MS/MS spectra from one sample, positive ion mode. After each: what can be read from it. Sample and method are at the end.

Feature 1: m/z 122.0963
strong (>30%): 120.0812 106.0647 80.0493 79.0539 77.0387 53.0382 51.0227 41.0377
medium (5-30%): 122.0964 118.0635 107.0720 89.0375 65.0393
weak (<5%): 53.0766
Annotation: The ion is C8H12N+. Likely class: Pyridines and derivatives. Eluted at 18.2 min.
Assigned peaks: 41.0377 C3H5+ | 51.0227 C4H3+ | 53.0382 C4H5+ | 65.0393 C5H5+ | 77.0387 C6H5+ | 79.0539 C6H7+ | 80.0493 C5H6N+ | 106.0647 C7H8N+ | 107.0720 C7H9N+• | 122.0964 precursor

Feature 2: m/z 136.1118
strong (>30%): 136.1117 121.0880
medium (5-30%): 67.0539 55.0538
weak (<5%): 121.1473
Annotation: The ion is C9H14N+. Eluted at 18.2 min.
Assigned peaks: 55.0538 C4H7+ | 67.0539 C5H7+ | 121.0880 C8H11N+• | 136.1117 precursor

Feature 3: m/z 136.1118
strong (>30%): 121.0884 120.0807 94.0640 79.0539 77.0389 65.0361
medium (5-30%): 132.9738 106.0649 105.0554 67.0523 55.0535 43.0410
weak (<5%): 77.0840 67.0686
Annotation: The ion is C9H14N+. Eluted at 18.2 min.
Assigned peaks: 55.0535 C4H7+ | 77.0389 C6H5+ | 79.0539 C6H7+ | 94.0640 C6H8N+ | 106.0649 C7H8N+ | 120.0807 C8H10N+ | 121.0884 C8H11N+•

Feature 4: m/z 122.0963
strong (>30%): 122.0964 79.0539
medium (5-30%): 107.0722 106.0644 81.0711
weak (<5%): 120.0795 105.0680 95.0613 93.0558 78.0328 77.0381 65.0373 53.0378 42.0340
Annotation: Likely formula C8H11N ([M+H]+, ion C8H12N+). Likely class: Pyridines and derivatives. Eluted at 18.2 min.
Assigned peaks: 42.0340 C2H4N+ | 53.0378 C4H5+ | 77.0381 C6H5+ | 78.0328 C5H4N+ | 79.0539 C6H7+ | 106.0644 C7H8N+ | 107.0722 C7H9N+• | 122.0964 precursor
Candidates for C8H11N [M+H]+, with the chance of each: 0.48 2,4,6-Trimethylpyridine, Cc1cc(C)nc(C)c1 | 0.06 2,3,6-trimethylpyridine, Cc1ccc(C)c(C)n1 | 0.46 not listed

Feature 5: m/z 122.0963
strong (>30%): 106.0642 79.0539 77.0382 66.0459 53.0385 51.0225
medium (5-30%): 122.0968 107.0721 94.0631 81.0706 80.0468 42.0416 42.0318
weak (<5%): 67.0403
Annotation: The ion is C8H12N+. Likely class: Pyridines and derivatives. Eluted at 18.2 min.
Assigned peaks: 51.0225 C4H3+ | 53.0385 C4H5+ | 77.0382 C6H5+ | 79.0539 C6H7+ | 81.0706 C6H9+ | 106.0642 C7H8N+ | 107.0721 C7H9N+• | 122.0968 precursor

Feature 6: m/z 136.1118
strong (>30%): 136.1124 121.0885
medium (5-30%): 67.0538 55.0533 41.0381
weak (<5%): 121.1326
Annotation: The ion is C9H14N+. Eluted at 18.2 min.
Assigned peaks: 41.0381 C3H5+ | 55.0533 C4H7+ | 67.0538 C5H7+ | 121.0885 C8H11N+• | 136.1124 precursor

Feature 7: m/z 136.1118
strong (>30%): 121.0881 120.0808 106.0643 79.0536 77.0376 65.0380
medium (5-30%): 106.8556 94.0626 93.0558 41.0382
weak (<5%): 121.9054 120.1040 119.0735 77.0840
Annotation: The ion is C9H14N+. Eluted at 18.2 min.
Assigned peaks: 41.0382 C3H5+ | 65.0380 C5H5+ | 77.0376 C6H5+ | 79.0536 C6H7+ | 106.0643 C7H8N+ | 120.0808 C8H10N+ | 121.0881 C8H11N+•

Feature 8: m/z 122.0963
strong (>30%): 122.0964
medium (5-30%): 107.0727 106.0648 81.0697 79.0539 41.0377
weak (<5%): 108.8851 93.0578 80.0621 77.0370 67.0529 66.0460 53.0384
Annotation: The ion is C8H12N+. Likely class: Pyridines and derivatives. Eluted at 18.3 min.
Assigned peaks: 41.0377 C3H5+ | 53.0384 C4H5+ | 79.0539 C6H7+ | 81.0697 C6H9+ | 93.0578 C6H7N+• | 106.0648 C7H8N+ | 107.0727 C7H9N+• | 122.0964 precursor

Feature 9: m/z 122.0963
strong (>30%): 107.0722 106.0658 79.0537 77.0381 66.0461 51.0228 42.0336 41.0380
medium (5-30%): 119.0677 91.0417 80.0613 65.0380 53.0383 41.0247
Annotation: Likely formula C8H11N ([M+H]+, ion C8H12N+). Likely class: Pyridines and derivatives. Eluted at 18.3 min.
Assigned peaks: 41.0380 C3H5+ | 42.0336 C2H4N+ | 51.0228 C4H3+ | 53.0383 C4H5+ | 65.0380 C5H5+ | 77.0381 C6H5+ | 79.0537 C6H7+ | 106.0658 C7H8N+ | 107.0722 C7H9N+•
Candidates for C8H11N [M+H]+, with the chance of each: 0.28 2,4,6-Trimethylpyridine, Cc1cc(C)nc(C)c1 | 0.06 2,3,6-trimethylpyridine, Cc1ccc(C)c(C)n1 | 0.04 2,3,5-Trimethylpyridine, Cc1cnc(C)c(C)c1 | 0.62 not listed

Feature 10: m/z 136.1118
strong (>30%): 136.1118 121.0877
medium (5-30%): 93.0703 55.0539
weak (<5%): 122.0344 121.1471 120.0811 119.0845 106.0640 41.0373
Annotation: The ion is C9H14N+. Eluted at 18.3 min.
Assigned peaks: 55.0539 C4H7+ | 93.0703 C7H9+ | 121.0877 C8H11N+• | 136.1118 precursor

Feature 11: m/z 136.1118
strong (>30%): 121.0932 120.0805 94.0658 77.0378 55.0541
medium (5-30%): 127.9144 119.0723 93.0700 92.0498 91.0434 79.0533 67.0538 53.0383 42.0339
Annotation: The ion is C9H14N+. Eluted at 18.3 min.
Assigned peaks: 42.0339 C2H4N+ | 53.0383 C4H5+ | 55.0541 C4H7+ | 67.0538 C5H7+ | 77.0378 C6H5+ | 79.0533 C6H7+ | 92.0498 C6H6N+ | 93.0700 C7H9+ | 94.0658 C6H8N+ | 120.0805 C8H10N+

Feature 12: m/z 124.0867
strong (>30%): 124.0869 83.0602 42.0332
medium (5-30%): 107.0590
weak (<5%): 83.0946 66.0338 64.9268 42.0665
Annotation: The ion is C6H10N3+. Eluted at 18.3 min.
Assigned peaks: 42.0332 C2H4N+ | 66.0338 C4H4N+ | 83.0602 C4H7N2+ | 124.0869 precursor

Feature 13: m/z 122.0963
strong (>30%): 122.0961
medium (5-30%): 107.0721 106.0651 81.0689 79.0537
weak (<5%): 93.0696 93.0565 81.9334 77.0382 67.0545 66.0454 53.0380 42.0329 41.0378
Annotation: The ion is C8H12N+. Likely class: Pyridines and derivatives. Eluted at 18.3 min.
Assigned peaks: 41.0378 C3H5+ | 42.0329 C2H4N+ | 53.0380 C4H5+ | 67.0545 C5H7+ | 77.0382 C6H5+ | 79.0537 C6H7+ | 81.0689 C6H9+ | 93.0565 C6H7N+• | 93.0696 C7H9+ | 106.0651 C7H8N+ | 107.0721 C7H9N+• | 122.0961 precursor

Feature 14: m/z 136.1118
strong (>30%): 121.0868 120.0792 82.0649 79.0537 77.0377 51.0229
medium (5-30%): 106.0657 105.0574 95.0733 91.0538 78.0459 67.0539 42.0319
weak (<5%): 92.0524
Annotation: The ion is C9H14N+. Eluted at 18.3 min.
Assigned peaks: 51.0229 C4H3+ | 67.0539 C5H7+ | 77.0377 C6H5+ | 78.0459 C6H6+• | 79.0537 C6H7+ | 82.0649 C5H8N+ | 91.0538 C7H7+ | 106.0657 C7H8N+

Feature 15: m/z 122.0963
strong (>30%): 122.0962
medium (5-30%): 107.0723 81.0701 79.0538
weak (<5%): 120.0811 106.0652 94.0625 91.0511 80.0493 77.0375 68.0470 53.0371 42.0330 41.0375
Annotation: Likely formula C8H11N ([M+H]+, ion C8H12N+). Likely class: Pyridines and derivatives. Eluted at 18.3 min.
Assigned peaks: 41.0375 C3H5+ | 42.0330 C2H4N+ | 77.0375 C6H5+ | 79.0538 C6H7+ | 80.0493 C5H6N+ | 81.0701 C6H9+ | 106.0652 C7H8N+ | 107.0723 C7H9N+• | 122.0962 precursor
Candidates for C8H11N [M+H]+, with the chance of each: 0.48 2,4,6-Trimethylpyridine, Cc1cc(C)nc(C)c1 | 0.06 2,3,6-trimethylpyridine, Cc1ccc(C)c(C)n1 | 0.46 not listed

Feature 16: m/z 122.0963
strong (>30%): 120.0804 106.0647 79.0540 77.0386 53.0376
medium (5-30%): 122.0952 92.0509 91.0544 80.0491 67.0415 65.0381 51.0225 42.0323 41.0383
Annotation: Likely formula C8H11N ([M+H]+, ion C8H12N+). Likely class: Pyridines and derivatives. Eluted at 18.4 min.
Assigned peaks: 41.0383 C3H5+ | 51.0225 C4H3+ | 53.0376 C4H5+ | 65.0381 C5H5+ | 77.0386 C6H5+ | 79.0540 C6H7+ | 80.0491 C5H6N+ | 91.0544 C7H7+ | 106.0647 C7H8N+ | 122.0952 precursor
Candidates for C8H11N [M+H]+, with the chance of each: 0.28 2,4,6-Trimethylpyridine, Cc1cc(C)nc(C)c1 | 0.06 2,3,6-trimethylpyridine, Cc1ccc(C)c(C)n1 | 0.04 2,3,5-Trimethylpyridine, Cc1cnc(C)c(C)c1 | 0.62 not listed

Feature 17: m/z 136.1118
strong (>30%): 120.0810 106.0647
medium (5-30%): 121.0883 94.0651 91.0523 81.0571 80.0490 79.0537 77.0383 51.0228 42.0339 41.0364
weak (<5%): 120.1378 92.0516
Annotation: The ion is C9H14N+. Eluted at 18.4 min.
Assigned peaks: 42.0339 C2H4N+ | 51.0228 C4H3+ | 77.0383 C6H5+ | 79.0537 C6H7+ | 80.0490 C5H6N+ | 94.0651 C6H8N+ | 106.0647 C7H8N+ | 120.0810 C8H10N+ | 121.0883 C8H11N+•

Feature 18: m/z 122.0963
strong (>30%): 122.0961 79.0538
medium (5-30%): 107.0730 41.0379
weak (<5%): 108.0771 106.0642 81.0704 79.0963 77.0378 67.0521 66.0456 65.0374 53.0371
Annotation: The ion is C8H12N+. Likely class: Pyridines and derivatives. Eluted at 18.4 min.
Assigned peaks: 41.0379 C3H5+ | 77.0378 C6H5+ | 79.0538 C6H7+ | 81.0704 C6H9+ | 106.0642 C7H8N+ | 107.0730 C7H9N+• | 122.0961 precursor

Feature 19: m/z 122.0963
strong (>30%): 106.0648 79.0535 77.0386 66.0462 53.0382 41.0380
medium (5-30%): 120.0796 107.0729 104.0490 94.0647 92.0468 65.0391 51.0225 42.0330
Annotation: The ion is C8H12N+. Likely class: Pyridines and derivatives. Eluted at 18.4 min.
Assigned peaks: 41.0380 C3H5+ | 42.0330 C2H4N+ | 51.0225 C4H3+ | 53.0382 C4H5+ | 65.0391 C5H5+ | 77.0386 C6H5+ | 79.0535 C6H7+ | 94.0647 C6H8N+ | 106.0648 C7H8N+ | 107.0729 C7H9N+•

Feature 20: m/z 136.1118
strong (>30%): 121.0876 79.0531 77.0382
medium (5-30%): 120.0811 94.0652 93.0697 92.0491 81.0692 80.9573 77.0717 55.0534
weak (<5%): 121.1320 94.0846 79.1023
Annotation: The ion is C9H14N+. Eluted at 18.4 min.
Assigned peaks: 55.0534 C4H7+ | 77.0382 C6H5+ | 79.0531 C6H7+ | 81.0692 C6H9+ | 92.0491 C6H6N+ | 93.0697 C7H9+ | 94.0652 C6H8N+ | 120.0811 C8H10N+ | 121.0876 C8H11N+•

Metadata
Source: Aspergillus section Flavi
Instrument: Agilent Quadrupole Time-of-Flight LC/MS
Preparation in this study: Three-point inoculation on CYA, 7 days at 25 C in the dark; plugs extracted with isopropanol:ethyl acetate (1:3) with 1% formic acid, sonicated, dried, redissolved in methanol; Agilent QTOF LC-MS/MS, positive ESI.
This injection: material: agar culture plugs; extract: isopropanol:ethyl acetate (1:3) with 1% formic acid; time: 7 days; medium: Czapek yeast agar (CYA)
Title: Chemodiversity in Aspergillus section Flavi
